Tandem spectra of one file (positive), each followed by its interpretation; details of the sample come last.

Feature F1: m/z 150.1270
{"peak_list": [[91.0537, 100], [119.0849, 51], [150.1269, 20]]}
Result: The ion is C10H16N+. Estimated probability 1.00. Eluted at 3.2 min.

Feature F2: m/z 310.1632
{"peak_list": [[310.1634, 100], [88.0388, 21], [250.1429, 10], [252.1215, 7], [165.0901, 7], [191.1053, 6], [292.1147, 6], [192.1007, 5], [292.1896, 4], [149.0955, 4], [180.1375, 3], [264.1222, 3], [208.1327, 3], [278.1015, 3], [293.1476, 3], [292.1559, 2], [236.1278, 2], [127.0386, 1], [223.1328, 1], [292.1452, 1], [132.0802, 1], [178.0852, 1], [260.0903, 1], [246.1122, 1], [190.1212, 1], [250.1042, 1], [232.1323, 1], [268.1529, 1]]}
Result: The ion is C16H24NO5+. Estimated probability 1.00. Eluted at 3.3 min.

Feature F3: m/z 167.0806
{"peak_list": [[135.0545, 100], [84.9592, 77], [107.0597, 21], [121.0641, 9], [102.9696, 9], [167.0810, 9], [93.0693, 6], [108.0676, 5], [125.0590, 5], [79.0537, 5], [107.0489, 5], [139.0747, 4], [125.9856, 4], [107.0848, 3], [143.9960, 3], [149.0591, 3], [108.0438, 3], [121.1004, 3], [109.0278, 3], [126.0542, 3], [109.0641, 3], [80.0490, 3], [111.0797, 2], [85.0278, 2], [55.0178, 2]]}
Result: Ion C8H11N2O2+, likely [M+H]+ of C8H10N2O2; structure open. Estimated probability 0.97. Eluted at 3.2 min.

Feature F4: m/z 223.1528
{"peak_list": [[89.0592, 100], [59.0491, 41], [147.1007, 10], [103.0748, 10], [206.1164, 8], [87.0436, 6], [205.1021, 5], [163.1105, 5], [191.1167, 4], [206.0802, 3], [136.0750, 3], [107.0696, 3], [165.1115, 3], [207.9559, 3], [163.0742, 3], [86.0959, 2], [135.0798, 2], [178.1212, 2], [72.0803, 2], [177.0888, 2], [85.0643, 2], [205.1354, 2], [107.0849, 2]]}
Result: Ion C10H23O5+, likely [M+H]+ of C10H22O5; structure open. Estimated probability 1.00. Eluted at 3.1 min.

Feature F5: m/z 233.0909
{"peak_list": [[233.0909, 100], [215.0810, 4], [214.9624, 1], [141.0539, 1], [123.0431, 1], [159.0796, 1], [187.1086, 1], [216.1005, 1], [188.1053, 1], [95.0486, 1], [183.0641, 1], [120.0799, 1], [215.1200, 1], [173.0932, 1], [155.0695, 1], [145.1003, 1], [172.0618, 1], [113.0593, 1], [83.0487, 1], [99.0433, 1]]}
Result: Ion C12H13N2O3+, likely [M+H]+ of C12H12N2O3; structure open. Estimated probability 0.94. Eluted at 3.3 min.
Ranked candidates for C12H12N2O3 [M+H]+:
nalidixic acid, CCn1cc(C(=O)O)c(=O)c2ccc(C)nc21 19%
none of these 81%

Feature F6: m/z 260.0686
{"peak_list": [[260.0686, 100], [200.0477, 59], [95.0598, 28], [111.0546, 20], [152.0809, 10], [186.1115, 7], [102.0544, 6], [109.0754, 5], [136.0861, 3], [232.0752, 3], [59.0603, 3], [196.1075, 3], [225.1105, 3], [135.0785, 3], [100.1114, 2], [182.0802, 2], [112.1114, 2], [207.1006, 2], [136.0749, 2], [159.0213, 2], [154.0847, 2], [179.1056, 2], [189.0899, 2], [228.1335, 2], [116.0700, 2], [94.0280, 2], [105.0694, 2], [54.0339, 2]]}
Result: Ion C9H14N3O4S+, likely [M+H]+ of C9H13N3O4S; structure open. Estimated probability 0.93. Eluted at 3.1 min.

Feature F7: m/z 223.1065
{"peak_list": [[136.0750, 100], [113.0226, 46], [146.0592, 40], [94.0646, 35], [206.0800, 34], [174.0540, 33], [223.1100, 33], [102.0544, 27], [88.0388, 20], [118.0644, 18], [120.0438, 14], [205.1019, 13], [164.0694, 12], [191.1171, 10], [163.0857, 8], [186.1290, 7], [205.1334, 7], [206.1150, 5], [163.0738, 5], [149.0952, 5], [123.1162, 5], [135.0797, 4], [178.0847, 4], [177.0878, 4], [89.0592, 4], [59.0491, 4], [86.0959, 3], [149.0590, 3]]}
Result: Ion C11H15N2O3+, likely [M+H]+ of C11H14N2O3; structure open. Estimated probability 0.96. Eluted at 3.0 min.
Ranked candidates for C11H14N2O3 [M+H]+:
methyl 2-amino-4-(2-aminophenyl)-4-oxobutanoate, COC(=O)C(N)CC(=O)c1ccccc1N (in silico) 22%
none of these 78%

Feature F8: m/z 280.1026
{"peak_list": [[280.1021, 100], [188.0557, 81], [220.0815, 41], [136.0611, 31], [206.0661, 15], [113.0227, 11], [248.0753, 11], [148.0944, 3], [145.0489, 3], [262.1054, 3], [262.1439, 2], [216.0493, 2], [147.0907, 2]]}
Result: Ion C11H14N5O4+, likely [M+H]+ of C11H13N5O4; structure open. Likely class: Carboxylic acids and derivatives. Estimated probability 0.97. Eluted at 3.1 min.
Ranked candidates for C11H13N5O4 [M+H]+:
COC(=O)CC(Nc1ncnc2nc[nH]c12)C(=O)OC (in silico) 17%
none of these 83%

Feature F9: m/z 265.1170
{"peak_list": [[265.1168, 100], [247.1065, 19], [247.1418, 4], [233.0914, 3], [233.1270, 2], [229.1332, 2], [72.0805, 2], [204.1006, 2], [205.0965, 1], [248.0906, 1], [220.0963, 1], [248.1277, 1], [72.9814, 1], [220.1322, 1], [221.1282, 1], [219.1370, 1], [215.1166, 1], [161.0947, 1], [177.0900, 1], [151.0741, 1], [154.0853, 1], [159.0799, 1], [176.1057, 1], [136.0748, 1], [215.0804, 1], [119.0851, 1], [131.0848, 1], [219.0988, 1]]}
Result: The ion is C13H17N2O4+. Estimated probability 0.99. Eluted at 3.1 min.

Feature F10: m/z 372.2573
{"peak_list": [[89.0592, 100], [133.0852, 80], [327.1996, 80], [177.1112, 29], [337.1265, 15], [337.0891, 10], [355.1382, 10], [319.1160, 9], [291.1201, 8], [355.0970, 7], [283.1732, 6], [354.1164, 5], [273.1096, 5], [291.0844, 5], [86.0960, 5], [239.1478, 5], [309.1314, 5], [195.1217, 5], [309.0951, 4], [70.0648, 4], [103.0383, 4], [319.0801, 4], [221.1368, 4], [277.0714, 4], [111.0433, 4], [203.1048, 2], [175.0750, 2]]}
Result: Ion C16H38NO8+, likely [M+NH4]+ of C16H34O8; structure open. Estimated probability 0.95. Eluted at 3.1 min.
Ranked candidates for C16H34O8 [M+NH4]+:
CCOCCOCCOCCOCCOCCOCCOCCO 20%
none of these 80%

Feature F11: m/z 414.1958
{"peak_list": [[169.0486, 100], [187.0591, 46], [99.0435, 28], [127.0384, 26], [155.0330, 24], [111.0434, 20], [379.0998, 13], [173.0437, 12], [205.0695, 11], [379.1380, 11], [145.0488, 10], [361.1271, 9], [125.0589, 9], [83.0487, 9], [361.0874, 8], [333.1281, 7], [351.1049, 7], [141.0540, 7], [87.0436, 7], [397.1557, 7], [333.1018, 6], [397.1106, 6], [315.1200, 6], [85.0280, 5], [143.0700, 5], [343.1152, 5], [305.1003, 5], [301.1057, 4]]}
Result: Ion C16H32NO11+, likely [M+NH4]+ of C16H28O11; structure open. Estimated probability 0.95. Eluted at 3.1 min.

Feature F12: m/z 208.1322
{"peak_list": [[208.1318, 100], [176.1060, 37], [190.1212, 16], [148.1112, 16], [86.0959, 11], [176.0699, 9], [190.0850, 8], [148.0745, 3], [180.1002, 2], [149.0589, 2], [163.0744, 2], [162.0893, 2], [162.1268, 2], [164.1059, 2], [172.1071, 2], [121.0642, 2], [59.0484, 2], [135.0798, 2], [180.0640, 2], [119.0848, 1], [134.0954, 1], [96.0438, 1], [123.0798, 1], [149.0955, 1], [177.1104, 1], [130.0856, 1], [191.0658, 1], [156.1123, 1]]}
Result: The ion is C12H18NO2+. Estimated probability 0.98. Eluted at 3.1 min.

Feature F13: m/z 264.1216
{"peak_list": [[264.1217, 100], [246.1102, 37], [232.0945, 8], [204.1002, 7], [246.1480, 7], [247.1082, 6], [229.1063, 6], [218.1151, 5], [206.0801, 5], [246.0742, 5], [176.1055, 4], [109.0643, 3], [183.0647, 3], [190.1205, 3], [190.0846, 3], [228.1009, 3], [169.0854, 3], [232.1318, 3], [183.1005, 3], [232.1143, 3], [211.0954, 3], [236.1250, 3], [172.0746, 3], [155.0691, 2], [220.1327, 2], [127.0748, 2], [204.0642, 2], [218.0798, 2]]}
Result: The ion is C14H18NO4+. Estimated probability 0.98. Eluted at 3.1 min.

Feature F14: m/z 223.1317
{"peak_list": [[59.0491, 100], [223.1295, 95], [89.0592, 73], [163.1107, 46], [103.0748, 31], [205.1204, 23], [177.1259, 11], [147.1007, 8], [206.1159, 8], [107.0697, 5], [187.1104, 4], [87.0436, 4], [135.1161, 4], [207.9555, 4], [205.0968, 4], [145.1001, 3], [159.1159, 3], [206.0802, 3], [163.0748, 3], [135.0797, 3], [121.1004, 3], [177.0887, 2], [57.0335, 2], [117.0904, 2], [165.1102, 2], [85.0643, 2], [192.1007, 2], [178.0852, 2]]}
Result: Unassigned. Eluted at 3.1 min.

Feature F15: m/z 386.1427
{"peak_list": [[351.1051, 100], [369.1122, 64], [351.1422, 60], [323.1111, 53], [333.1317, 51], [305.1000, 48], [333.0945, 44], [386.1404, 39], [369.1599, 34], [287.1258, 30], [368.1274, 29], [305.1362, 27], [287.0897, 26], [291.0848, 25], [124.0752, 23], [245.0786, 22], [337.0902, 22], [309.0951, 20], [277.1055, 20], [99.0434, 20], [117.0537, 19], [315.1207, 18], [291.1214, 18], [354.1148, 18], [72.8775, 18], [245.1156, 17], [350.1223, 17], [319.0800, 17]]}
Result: The ion is C17H24NO9+. Estimated probability 1.00. Eluted at 3.3 min.

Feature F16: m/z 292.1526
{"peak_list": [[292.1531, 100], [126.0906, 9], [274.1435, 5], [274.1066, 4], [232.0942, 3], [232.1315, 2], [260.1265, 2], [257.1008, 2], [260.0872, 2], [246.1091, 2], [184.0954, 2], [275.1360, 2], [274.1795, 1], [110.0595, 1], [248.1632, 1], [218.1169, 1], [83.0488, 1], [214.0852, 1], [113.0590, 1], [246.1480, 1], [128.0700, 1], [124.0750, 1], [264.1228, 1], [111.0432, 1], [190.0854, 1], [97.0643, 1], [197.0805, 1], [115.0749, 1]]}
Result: The ion is C16H22NO4+. Estimated probability 0.99. Eluted at 3.2 min.

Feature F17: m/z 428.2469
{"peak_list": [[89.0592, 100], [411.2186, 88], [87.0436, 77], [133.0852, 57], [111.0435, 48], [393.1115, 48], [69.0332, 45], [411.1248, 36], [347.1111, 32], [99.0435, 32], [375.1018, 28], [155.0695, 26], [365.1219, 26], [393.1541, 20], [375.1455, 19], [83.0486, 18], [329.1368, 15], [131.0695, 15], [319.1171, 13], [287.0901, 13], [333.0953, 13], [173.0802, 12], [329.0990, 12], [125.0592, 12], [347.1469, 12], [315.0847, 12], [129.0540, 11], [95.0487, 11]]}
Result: Ion C18H38NO10+, likely [M+NH4]+ of C18H34O10; structure open. Estimated probability 0.95. Eluted at 3.3 min.

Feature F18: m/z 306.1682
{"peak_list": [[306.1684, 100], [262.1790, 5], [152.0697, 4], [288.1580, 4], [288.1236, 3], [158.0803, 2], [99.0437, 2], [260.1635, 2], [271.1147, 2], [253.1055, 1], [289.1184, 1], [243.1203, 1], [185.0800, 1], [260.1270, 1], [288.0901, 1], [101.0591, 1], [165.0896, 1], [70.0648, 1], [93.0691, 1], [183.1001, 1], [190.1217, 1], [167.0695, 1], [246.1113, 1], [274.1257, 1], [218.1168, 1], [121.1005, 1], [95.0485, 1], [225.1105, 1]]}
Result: The ion is C17H24NO4+. Estimated probability 0.99. Eluted at 3.2 min.
Ranked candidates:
CC1=CC(C2CCC3C4C(CCCN23)OC(=O)C4C)OC1=O as [M+H]+ 8%
stemoninoamide, CCC1C2C(CCCN3C(=O)CCC23)OC12C=C(C)C(=O)O2 as [M+H]+ 7%
CCC1C2C(CCCN3C(=O)CCC23)OC12OC(=O)C(C)C2O as [M+H-H2O]+ 5%
CCC1C2OC(=O)C(C)C2C2=CC(=O)N3CCCCC1C23O as [M+H]+ 4%
none of these 76%

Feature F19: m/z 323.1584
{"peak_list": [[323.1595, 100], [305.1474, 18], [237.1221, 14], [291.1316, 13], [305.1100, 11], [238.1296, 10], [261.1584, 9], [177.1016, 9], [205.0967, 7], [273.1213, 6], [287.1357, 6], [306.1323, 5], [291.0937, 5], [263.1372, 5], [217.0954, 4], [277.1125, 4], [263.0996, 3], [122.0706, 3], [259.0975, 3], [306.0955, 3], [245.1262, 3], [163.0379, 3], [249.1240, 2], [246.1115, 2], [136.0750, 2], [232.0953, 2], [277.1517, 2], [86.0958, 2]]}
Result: The ion is C16H23N2O5+. Estimated probability 0.97. Eluted at 3.3 min.

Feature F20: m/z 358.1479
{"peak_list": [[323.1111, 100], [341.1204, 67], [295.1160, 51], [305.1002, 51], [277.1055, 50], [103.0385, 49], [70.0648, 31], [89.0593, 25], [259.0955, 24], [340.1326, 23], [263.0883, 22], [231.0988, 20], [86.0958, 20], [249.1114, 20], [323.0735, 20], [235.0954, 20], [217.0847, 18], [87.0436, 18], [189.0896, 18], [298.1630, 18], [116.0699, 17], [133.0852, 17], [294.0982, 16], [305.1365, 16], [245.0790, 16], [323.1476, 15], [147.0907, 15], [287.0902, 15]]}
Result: The ion is C16H24NO8+. Estimated probability 1.00. Eluted at 3.1 min.

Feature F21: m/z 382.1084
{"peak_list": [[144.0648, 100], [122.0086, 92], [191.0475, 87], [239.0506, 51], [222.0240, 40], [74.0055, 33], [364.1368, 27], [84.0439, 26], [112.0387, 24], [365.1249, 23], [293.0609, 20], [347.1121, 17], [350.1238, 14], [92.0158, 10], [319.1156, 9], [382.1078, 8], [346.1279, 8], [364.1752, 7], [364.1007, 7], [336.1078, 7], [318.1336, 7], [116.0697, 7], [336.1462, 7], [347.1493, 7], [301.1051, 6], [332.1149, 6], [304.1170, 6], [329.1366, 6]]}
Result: Ion C13H24N3O6S2+, likely [M+H]+ of C13H23N3O6S2; structure open. Likely class: Carboxylic acids and derivatives. Estimated probability 0.93. Eluted at 3.3 min.

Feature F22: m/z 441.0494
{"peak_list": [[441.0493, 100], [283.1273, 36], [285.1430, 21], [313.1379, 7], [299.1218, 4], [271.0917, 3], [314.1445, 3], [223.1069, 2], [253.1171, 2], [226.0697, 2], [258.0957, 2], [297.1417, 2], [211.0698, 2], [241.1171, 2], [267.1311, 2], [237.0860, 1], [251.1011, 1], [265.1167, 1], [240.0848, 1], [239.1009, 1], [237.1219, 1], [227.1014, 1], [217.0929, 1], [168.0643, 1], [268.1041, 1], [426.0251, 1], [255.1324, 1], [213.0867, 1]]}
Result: No confident match or formula. Eluted at 3.3 min.

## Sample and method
Listed for the study as a whole: environmental samples, Synechococcus
MS platform: Q Exactive Plus
Preparation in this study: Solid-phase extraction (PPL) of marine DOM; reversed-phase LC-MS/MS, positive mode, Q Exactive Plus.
Material: marine dissolved organic matter
Method: positive mode MS2, Q Exactive Plus
Project: DOM Inter-Laboratory-LCMS-2021-Lab030
Tags: DOM, Interlab study
Repository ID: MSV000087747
